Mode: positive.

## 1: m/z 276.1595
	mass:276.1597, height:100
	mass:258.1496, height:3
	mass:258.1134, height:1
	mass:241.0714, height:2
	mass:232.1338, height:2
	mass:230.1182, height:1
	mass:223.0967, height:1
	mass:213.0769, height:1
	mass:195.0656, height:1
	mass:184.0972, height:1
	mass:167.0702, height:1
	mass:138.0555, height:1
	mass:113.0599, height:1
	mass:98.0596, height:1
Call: The ion is C16H22NO3+. Estimated probability 0.93. It comes off at 134 s.
Fragment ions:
98.0596 C5H8NO+
113.0599 C6H9O2+
138.0555 C7H8NO2+
167.0702 C9H11O3+
184.0972 C9H14NO3+ loss of C7H8
230.1182 C14H16NO2+ loss of C2H6O
232.1338 C14H18NO2+ loss of C2H4O
258.1496 C16H20NO2+ loss of H2O
276.1597 precursor

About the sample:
Study organism: Coral reef
Preparation in this study: Solid-phase extraction of dissolved organic matter from seawater incubations; LC-MS/MS on Q Exactive; feature-based molecular networking with MZmine2.
Setting: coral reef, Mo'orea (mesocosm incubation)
Material: seawater exudate (dissolved organic matter)
Title: IIN - Coral Reef Metabolites Moorea
